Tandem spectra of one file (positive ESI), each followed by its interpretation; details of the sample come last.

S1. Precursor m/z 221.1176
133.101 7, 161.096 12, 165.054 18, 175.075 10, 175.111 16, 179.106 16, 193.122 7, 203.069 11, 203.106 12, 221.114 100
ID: Unknown. tR 955 s.

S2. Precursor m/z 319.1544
203.106 10 = C13H15O2+, 217.122 15 = C14H17O2+, 245.116 14 = C15H17O3+, 245.153 12 = C16H21O2+, 259.095 10 = C15H15O4+, 259.133 14 = C16H19O3+, 273.147 23 = C17H21O3+, 301.141 23 = C18H21O4+, 301.179 13, 319.153 100 = C18H23O5+ (precursor)
ID: Ion formula C18H23O5+; adduct and structure open. tR 959 s.

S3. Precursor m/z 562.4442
320.219 1 = C17H31NNaO3+, 334.234 16 = C18H33NNaO3+, 335.237 2, 348.250 4 = C19H35NNaO3+, 562.443 100 = C32H61NNaO5+ (precursor)
ID: Likely formula C32H61NO5 ([M+Na]+, ion C32H61NNaO5+). tR 761 s.
Candidates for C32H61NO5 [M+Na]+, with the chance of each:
2-(8-tetradecanoyloxyhexadecanoylamino)acetic acid, CCCCCCCCCCCCCC(=O)OC(CCCCCCCC)CCCCCCC(=O)NCC(=O)O, p=0.14
CC(C)CCCCCCCCCCC(=O)OC(CCCCCCCCCCC(C)C)CC(=O)NCC(=O)O, p=0.07
CCCCCCCCCCCCCC(=O)OC(CCCCCCCCCCCCC)CC(=O)NCC(=O)O (in silico), p=0.06
none of these, p=0.73

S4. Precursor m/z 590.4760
334.236 1, 348.250 28 = C19H35NNaO3+, 349.253 6, 350.256 1, 362.265 1 = C20H37NNaO3+, 590.473 100 = C34H65NNaO5+ (precursor)
ID: Likely formula C34H65NO5 ([M+Na]+, ion C34H65NNaO5+). Likely class: Carboxylic acids and derivatives. tR 834 s.
Candidates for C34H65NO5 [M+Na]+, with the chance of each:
CC(C)CCCCCCCCCCCC(=O)OC(CCCCCCCCCCCC(C)C)CC(=O)NCC(=O)O, p=0.30
NAGly 15:0/17:0, CCCCCCCCCCCCCCC(=O)OC(CCCCCCCC)CCCCCCCC(=O)NCC(=O)O, p=0.19
CCCCCCCCCCCCCCC(CC(=O)NCC(=O)O)OC(=O)CCCCCCCCCCCC(C)C, p=0.06
none of these, p=0.45

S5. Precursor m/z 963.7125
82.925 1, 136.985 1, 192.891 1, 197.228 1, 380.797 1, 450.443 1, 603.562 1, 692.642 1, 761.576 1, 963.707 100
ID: No confident match or formula. tR 731 s.

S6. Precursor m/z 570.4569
57.070 8 = C4H9+, 71.085 18 = C5H11+, 85.101 16 = C6H13+, 89.059 81 = C4H9O2+, 107.070 8 = C4H11O3+, 130.086 6, 133.085 100 = C6H13O3+, 177.112 27 = C8H17O4+, 227.200 46 = C14H27O2+, 371.227 6 = C16H35O9+
ID: Ion formula C29H64NO9+; adduct and structure open. Likely class: Organooxygen compounds. tR 660 s.

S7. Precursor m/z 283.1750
89.059 100 = C4H9O2+ from *CCOCCO, 107.070 10, 130.086 10, 133.085 81 = C6H13O3+ from *CCOCCOCCO, 151.096 4 = C6H15O4+ from *OCCOCCOCCO, 177.111 13 = C8H17O4+ from *CCOCCOCCOCCO, 195.120 4, 239.147 5, 241.854 4, 283.172 22 = C12H27O7+ (precursor)
ID: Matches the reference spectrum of Hexaethylene glycol. Formula C12H26O7, ion [M+H]+, structure C(COCCOCCOCCO)OCCOCCO. tR 846 s.

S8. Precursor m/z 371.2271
87.043 7 = C4H7O2+, 89.059 100 = C4H9O2+, 107.069 9 = C4H11O3+, 127.132 4, 130.085 10, 133.085 81 = C6H13O3+, 147.078 4, 169.008 4, 177.111 10 = C8H17O4+, 256.952 4
ID: Octaethylene glycol, OCCOCCOCCOCCOCCOCCOCCOCCO or a close isomer (C16H34O9, [M+H]+). Likely class: Organooxygen compounds. tR 854 s.
Candidates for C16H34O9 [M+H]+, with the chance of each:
Octaethylene glycol, OCCOCCOCCOCCOCCOCCOCCOCCO, p=0.45
none of these, p=0.55

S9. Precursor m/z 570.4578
57.069 5 = C4H9+, 71.085 11 = C5H11+, 85.101 11 = C6H13+, 87.043 5 = C4H7O2+, 89.059 99 = C4H9O2+, 107.070 8 = C4H11O3+, 130.086 7, 133.085 100 = C6H13O3+, 177.112 24 = C8H17O4+, 227.200 24 = C14H27O2+
ID: Likely formula C29H60O9 ([M+NH4]+, ion C29H64NO9+). Likely class: Organooxygen compounds. tR 681 s.
Candidates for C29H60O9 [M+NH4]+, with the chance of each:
CCCCCCCCCCCC(C)OCCOCCOCCOCCOCCOCCOCCOCCO, p=0.26
CCCCCCCCCCCCCOCCOCCOCCOCCOCCOCCOCCOCCO, p=0.14
CCCCCCCCCCC(CC)OCCOCCOCCOCCOCCOCCOCCOCCO (in silico), p=0.04
CCCCCCC(CCCCCC)OCCOCCOCCOCCOCCOCCOCCOCCO (in silico), p=0.03
none of these, p=0.53

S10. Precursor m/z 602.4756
348.249 1, 362.265 35 = C20H37NNaO3+, 363.269 8, 364.271 1, 602.473 100 = C35H65NNaO5+ (precursor)
ID: Likely formula C35H65NO5 ([M+Na]+, ion C35H65NNaO5+). tR 810 s.
Candidates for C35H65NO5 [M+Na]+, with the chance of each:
COC(=O)CNC(=O)CC(CCCCCCCCCCCC(C)C)OC(=O)CCC=CCCCCCCCC(C)C, p=0.13
2-[9-[(Z)-pentadec-9-enoyl]oxyoctadecanoylamino]acetic acid, CCCCCC=CCCCCCCCC(=O)OC(CCCCCCCCC)CCCCCCCC(=O)NCC(=O)O, p=0.12
CC(C)CCCCCCCC=CCCC(=O)OC(CCCCCCCCCCCCC(C)C)CC(=O)NCC(=O)O (in silico), p=0.07
none of these, p=0.68

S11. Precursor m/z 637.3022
459.216 4 = C30H27N4O+, 545.253 100 = C34H33N4O3+, 546.256 36, 563.263 8 = C34H35N4O4+, 564.267 3, 573.247 24 = C35H33N4O4+, 574.251 8, 605.274 36 = C36H37N4O5+, 606.276 13, 637.299 21 = C37H41N4O6+ (precursor)
ID: Likely formula C37H40N4O6 ([M+H]+, ion C37H41N4O6+). Likely class: Tetrapyrroles and derivatives. tR 668 s.
Candidates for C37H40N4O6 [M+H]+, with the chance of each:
C=Cc1c(C)c2cc3[nH]c(cc4nc(c(CC(=O)OC)c5nc(cc1[nH]2)C(C)=C5C(=O)OC)C(CCC(=O)OC)C4C)c(C)c3C=C, p=0.33
C=Cc1cc2cc3[nH]c(cc4nc(cc5nc(cc1[nH]2)C(C)=C5CCC(=O)OC)C(CCC(=O)OC)=C4C)c(C)c3CCC(=O)OC, p=0.03
none of these, p=0.64

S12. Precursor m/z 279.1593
109.101 33 = C8H13+, 191.106 38 = C12H15O2+, 205.122 37 = C13H17O2+, 215.106 43 = C14H15O2+, 219.100 38 = C13H15O3+, 219.138 48, 233.116 71 = C14H17O3+, 261.112 47, 261.148 47 = C16H21O3+, 279.160 100 = C16H23O4+ (precursor)
ID: Ion formula C16H23O4+; adduct and structure open. tR 958 s.

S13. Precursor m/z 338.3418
83.085 19 = C6H11+, 95.085 14 = C7H11+, 97.101 26 = C7H13+, 111.116 18 = C8H15+, 114.091 17 = C6H12NO+, 135.116 15 = C10H15+, 149.132 14 = C11H17+, 303.304 30 = C22H39+, 321.314 27 = C22H41O+, 338.341 100 = C22H44NO+ (precursor)
ID: C22H43NO, seen as [M+H]+: FA 22:1 amide. (fatty acid amide). tR 689 s.

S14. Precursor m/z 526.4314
71.085 9 = C5H11+, 85.101 8 = C6H13+, 89.059 81, 107.070 6 = C4H11O3+, 130.085 6, 133.085 100, 177.111 24, 227.200 12 = C14H27O2+, 239.148 6 = C10H23O6+, 327.200 15 = C14H31O8+
ID: Likely formula C27H56O8 ([M+NH4]+, ion C27H60NO8+). Likely class: Organooxygen compounds. tR 680 s.
Candidates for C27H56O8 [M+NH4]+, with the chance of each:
CCCCCCCCCCCCCOCCOCCOCCOCCOCCOCCOCCO, p=0.19
CCCCCCCCCCCC(C)OCCOCCOCCOCCOCCOCCOCCO (in silico), p=0.10
none of these, p=0.71

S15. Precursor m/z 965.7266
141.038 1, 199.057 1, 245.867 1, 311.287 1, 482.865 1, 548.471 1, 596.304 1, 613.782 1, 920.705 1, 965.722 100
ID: Unassigned. tR 829 s.

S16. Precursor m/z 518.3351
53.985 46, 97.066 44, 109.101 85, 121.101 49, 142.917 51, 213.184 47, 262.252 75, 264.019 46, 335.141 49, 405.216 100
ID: Unknown. tR 674 s.

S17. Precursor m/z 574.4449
334.234 28 = C18H33NNaO3+, 335.237 5, 346.233 1, 348.249 1 = C19H35NNaO3+, 574.442 100 = C33H61NNaO5+ (precursor)
ID: Likely formula C33H61NO5 ([M+Na]+, ion C33H61NNaO5+). Likely class: Carboxylic acids and derivatives. tR 752 s.
Candidates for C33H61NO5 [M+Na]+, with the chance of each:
CC(C)CCCCCCCC=CCCC(=O)OC(CCCCCCCCCCC(C)C)CC(=O)NCC(=O)O, p=0.24
2-[8-[(Z)-pentadec-9-enoyl]oxyhexadecanoylamino]acetic acid, CCCCCC=CCCCCCCCC(=O)OC(CCCCCCCC)CCCCCCC(=O)NCC(=O)O, p=0.13
none of these, p=0.63

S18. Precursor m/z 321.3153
69.069 7 = C5H9+, 81.069 8 = C6H9+, 83.085 13 = C6H11+, 95.085 11 = C7H11+, 97.101 16 = C7H13+, 109.101 9 = C8H13+, 111.116 11 = C8H15+, 135.116 7 = C10H15+, 303.304 23 = C22H39+, 321.314 100 = C22H41O+ (precursor)
ID: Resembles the [M+H-H2O]+ spectrum of FA 18:1 (m/z 265.2526); the precursor differs by +C4H8. (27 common, 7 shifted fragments) That gives C22H41O+. Reads as C4H8 more (longer chain). May be an in-source fragment of S13. tR 691 s.

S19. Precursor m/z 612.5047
57.070 32 = C4H9+, 59.049 43 = C3H7O+, 71.085 100 = C5H11+, 83.085 10 = C6H11+, 97.101 14 = C7H13+, 101.095 11 = C6H13O+, 113.132 17 = C8H17+, 117.090 53 = C6H13O2+, 171.173 10 = C11H23O+, 175.132 8 = C9H19O3+
ID: Likely formula C32H66O9 ([M+NH4]+, ion C32H70NO9+). Likely class: Organooxygen compounds. tR 655 s.
Candidates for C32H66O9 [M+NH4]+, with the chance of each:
CCCCCCCCOCC(C)OCC(C)OCC(C)OCC(C)OCC(C)OCC(C)OCC(C)OCC(C)O (in silico), p=0.11
CCCCC(CC)COCC(C)OCC(C)OCC(C)OCC(C)OCC(C)OCC(C)OCC(C)OCC(C)O (in silico), p=0.05
none of these, p=0.84

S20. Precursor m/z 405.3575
71.085 19 = C5H11+, 85.101 18 = C6H13+, 89.059 98, 95.085 57 = C7H11+, 107.070 18 = C4H11O3+, 113.096 100 = C7H13O+, 133.086 74, 151.096 19 = C6H15O4+, 195.122 59 = C8H19O5+, 265.158 38
ID: Ion formula C23H49O5+; adduct and structure open. This ion alone may not settle the call. tR 654 s.

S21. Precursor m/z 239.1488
89.059 100 = C4H9O2+, 107.070 12 = C4H11O3+, 133.085 78 = C6H13O3+, 151.096 10 = C6H15O4+, 177.112 8 = C8H17O4+, 179.107 8, 218.928 8, 221.114 8, 233.893 22, 239.146 28 = C10H23O6+ (precursor)
ID: Ion formula C10H23O6+; adduct and structure open. Likely class: Organooxygen compounds. May be an in-source fragment. tR 858 s.

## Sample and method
Source given for the study: environmental samples
Acquired on: LTQ Orbitrap Elite
Latitude and longitude as deposited: 32.63 N, 117.14 W
Extract: PPL solid-phase extraction
Setting: surf zone
Method: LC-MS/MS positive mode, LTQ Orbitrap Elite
Material: seawater or river water
Data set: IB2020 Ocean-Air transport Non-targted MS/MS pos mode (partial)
